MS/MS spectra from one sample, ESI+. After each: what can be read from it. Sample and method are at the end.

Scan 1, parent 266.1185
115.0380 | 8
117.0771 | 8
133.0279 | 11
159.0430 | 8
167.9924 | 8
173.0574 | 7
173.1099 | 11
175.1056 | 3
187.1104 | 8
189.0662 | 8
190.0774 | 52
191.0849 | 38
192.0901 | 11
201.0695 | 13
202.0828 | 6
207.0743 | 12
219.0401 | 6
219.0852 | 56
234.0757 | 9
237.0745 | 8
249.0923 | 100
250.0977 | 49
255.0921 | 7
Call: The ion is C17H16NO2+. Class: Aporphines. Elutes at 3.6 min.
Fragment ions: 249.0923 C17H13O2+ (loss of NH3); 201.0695 C16H9+ (loss of CH7NO2); 191.0849 C15H11+ (loss of C2H5NO2); 159.0430 C10H7O2+ (loss of C7H9N); 133.0279 C8H5O2+ (loss of C9H11N)

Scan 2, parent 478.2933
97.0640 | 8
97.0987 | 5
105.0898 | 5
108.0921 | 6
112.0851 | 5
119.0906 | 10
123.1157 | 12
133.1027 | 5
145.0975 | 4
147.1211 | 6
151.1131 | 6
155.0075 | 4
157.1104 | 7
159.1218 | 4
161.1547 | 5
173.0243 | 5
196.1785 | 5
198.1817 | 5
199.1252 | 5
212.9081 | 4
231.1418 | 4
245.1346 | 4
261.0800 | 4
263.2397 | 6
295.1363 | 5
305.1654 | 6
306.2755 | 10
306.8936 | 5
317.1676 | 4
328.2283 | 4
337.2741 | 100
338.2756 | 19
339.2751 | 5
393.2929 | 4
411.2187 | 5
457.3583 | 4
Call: Level 3: LPE 18:2 | C23H44NO7P | [M+H]+. Elutes at 5.7 min.
Fragment ions: 337.2741 C21H37O3+ (loss of C2H8NO4P); 161.1547 C9H21O2+; 123.1157 C9H15+; 105.0898 C5H13O2+; 97.0640 C6H9O+

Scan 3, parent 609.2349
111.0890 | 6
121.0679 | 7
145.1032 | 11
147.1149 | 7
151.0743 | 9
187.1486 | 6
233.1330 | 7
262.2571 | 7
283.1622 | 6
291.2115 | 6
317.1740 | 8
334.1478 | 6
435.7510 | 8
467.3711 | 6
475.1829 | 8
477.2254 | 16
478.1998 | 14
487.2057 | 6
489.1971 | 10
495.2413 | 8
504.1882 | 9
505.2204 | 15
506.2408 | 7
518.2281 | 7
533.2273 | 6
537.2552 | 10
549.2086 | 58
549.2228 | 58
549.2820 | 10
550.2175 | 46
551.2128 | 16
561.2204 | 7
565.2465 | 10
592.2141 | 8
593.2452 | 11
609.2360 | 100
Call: Best formula C33H34F2N2O7 as [M+H]+; not identified further. Elutes at 6.7 min.
Fragment ions: 609.2360 C33H35F2N2O7+ precursor; 592.2141 C33H32F2NO7+ (loss of NH3); 565.2465 C32H35F2N2O5+ (loss of CO2); 561.2204 C32H31F2N2O5+ (loss of CH4O2); 549.2228 C31H31F2N2O5+ (loss of C2H4O2); 549.2086 C32H31F2O6+ (loss of CH4N2O); 537.2552 C31H35F2N2O4+ (loss of C2O3); 151.0743 C9H11O2+; 145.1032 C8H14FO+

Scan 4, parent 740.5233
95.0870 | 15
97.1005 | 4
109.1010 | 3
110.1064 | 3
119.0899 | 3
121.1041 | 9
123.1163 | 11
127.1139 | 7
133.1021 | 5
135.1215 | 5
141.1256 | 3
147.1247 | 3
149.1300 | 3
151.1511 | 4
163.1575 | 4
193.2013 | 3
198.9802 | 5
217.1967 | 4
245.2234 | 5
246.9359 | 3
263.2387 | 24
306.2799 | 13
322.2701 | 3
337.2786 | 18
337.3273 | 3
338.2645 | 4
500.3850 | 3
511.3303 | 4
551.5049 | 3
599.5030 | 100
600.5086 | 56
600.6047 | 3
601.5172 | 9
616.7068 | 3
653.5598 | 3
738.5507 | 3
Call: PE 36:4, C41H74NO8P, [M+H]+; phosphatidylethanolamine by its class-specific fragments. Sum composition; the individual chains are not resolved. Elutes at 12.2 min.
Fragment ions: 601.5172 C39H69O4+ (loss of C2H6NO4P); 600.5086 C35H71NO4P+ (loss of C6H4O4); 599.5030 C39H67O4+ (loss of C2H8NO4P); 306.2799 C20H36NO+; 263.2387 C18H31O+; 217.1967 C16H25+; 198.9802 C7H4O5P+; 133.1021 C10H13+; 123.1163 C9H15+

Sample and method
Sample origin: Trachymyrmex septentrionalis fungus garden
MS platform: maXis
Extract: dichloromethane-methanol 2:1
Latitude and longitude as deposited: 35.88 N, 78.76 W
Material: fungus garden
Method: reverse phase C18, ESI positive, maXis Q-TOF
Data set: IIN - Fungus-growing T. septentrionalis Gardens Extracts LC-MS/MS
